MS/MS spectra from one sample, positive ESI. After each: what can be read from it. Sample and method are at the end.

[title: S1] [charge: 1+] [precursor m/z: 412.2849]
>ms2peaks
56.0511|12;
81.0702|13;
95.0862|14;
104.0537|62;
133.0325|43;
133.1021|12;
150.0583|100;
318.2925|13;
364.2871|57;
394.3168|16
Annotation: Level 3: C23H41NO3S | [M+H]+ | FA 18:2 amide of methionine or isomer. The chain is known only by its carbons and double bonds. Elutes at 8.6 min.
Peak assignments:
  m/z 150.0583 C5H12NO2S+
  m/z 133.1021 C10H13+
  m/z 133.0325 C5H9O2S+
  m/z 104.0537 C4H10NS+
  m/z 95.0862 C7H11+
  m/z 81.0702 C6H9+

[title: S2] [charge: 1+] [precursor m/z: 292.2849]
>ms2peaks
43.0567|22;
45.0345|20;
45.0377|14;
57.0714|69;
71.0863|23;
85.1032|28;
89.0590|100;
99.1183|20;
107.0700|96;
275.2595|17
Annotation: Likely formula C16H34O3 ([M+NH4]+, ion C16H38NO3+). Likely class: Organooxygen compounds. Elutes at 8.2 min.
Peak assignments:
  m/z 275.2595 C16H35O3+ loss of NH3
  m/z 107.0700 C4H11O3+
  m/z 71.0863 C5H11+
  m/z 45.0345 C2H5O+
Ranked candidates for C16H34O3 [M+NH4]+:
  2-(2-dodecoxyethoxy)ethanol, CCCCCCCCCCCCOCCOCCO: 41%
  not listed: 59%

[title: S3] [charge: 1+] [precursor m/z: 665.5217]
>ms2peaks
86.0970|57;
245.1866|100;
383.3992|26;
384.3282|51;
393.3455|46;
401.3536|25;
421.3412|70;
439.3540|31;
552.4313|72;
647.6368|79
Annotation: Likely formula C37H68N4O6 ([M+H]+, ion C37H69N4O6+). Elutes at 9.4 min.
Peak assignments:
  m/z 552.4313 C35H56N2O3+•
  m/z 439.3540 C25H47N2O4+
  m/z 401.3536 C26H45N2O+
  m/z 384.3282 C26H42NO+
  m/z 383.3992 C24H51N2O+
  m/z 245.1866 C12H25N2O3+
  m/z 86.0970 C5H12N+

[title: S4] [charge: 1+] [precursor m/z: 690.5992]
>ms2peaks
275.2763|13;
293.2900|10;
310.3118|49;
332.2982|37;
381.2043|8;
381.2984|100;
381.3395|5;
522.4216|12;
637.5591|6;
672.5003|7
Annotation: Composition C41H81NNaO5+; not identified further. Another ion of the same compound would help confirm this. Elutes at 9.4 min.
Peak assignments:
  m/z 310.3118 C20H40NO+

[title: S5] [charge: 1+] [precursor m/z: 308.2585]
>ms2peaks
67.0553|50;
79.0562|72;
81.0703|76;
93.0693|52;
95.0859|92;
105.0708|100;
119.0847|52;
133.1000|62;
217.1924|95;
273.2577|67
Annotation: Composition C19H34NO2+; not identified further. Elutes at 8.6 min.
Peak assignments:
  m/z 133.1000 C10H13+
  m/z 119.0847 C9H11+
  m/z 105.0708 C8H9+
  m/z 95.0859 C7H11+
  m/z 93.0693 C7H9+
  m/z 81.0703 C6H9+
  m/z 67.0553 C5H7+
Ranked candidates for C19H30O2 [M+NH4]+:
  Dihydrotestosterone, CC12CCC3C(CCC4CC(=O)CCC43C)C1CCC2O: 7%
  3-Hydroxyandrostan-16-one, CC12CCC3C(CCC4CC(O)CCC43C)C1CC(=O)C2: 4%
  Androsterone, CC12CCC3C(CCC4CC(O)CCC43C)C1CCC2=O: 4%
  not listed: 85%

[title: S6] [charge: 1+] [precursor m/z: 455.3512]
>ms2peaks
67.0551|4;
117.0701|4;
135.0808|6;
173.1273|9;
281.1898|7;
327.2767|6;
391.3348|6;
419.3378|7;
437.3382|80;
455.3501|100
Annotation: Composition C30H47O3+; not identified further. Elutes at 8.6 min.
Peak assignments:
  m/z 455.3501 C30H47O3+ (precursor)
  m/z 437.3382 C30H45O2+ loss of H2O
  m/z 391.3348 C29H43+ loss of CH2O2 + H2O
  m/z 281.1898 C20H25O+
  m/z 135.0808 C9H11O+
  m/z 117.0701 C9H9+
  m/z 67.0551 C5H7+

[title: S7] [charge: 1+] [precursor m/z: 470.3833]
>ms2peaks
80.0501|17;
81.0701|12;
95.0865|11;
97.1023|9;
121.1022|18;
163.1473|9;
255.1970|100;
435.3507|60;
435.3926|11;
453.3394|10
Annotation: Level 3: DG 12:1_12:1 | C27H48O5 | [M+NH4]+. Elutes at 9.5 min.
Peak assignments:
  m/z 255.1970 C15H27O3+
  m/z 163.1473 C12H19+
  m/z 121.1022 C9H13+
  m/z 97.1023 C7H13+
  m/z 95.0865 C7H11+
  m/z 81.0701 C6H9+
  m/z 80.0501 C5H6N+

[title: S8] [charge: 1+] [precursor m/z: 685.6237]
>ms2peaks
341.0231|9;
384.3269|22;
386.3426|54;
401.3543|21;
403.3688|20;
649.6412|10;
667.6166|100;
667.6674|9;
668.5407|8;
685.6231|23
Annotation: Likely formula C44H80N2O3 ([M+H]+, ion C44H81N2O3+). Likely class: Fatty Acyls. Elutes at 9.5 min.
Peak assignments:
  m/z 685.6231 C44H81N2O3+ (precursor)
  m/z 667.6166 C44H79N2O2+ loss of H2O
  m/z 403.3688 C26H47N2O+
  m/z 401.3543 C26H45N2O+
  m/z 386.3426 C26H44NO+
  m/z 384.3269 C26H42NO+
Ranked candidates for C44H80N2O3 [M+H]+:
  CCCCCCCCCCCCCCCCCC(=O)NCc1cccc(CNC(=O)CCCCCCCCCCC(O)CCCCCC)c1: 22%
  CCCCCCCCCCCCCCCCCC(=O)NCc1cccc(CNC(=O)CCCCCCCCCCCCCCCCCO)c1 (in silico): 3%
  not listed: 75%

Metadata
Source given for the study: unidentified soil organisms
Mass spectrometer: TripleTOF 5600
Run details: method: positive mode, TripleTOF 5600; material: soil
Study: Nitrogen deposition soil samples
Tags: untargeted soil metabolomics
Accession: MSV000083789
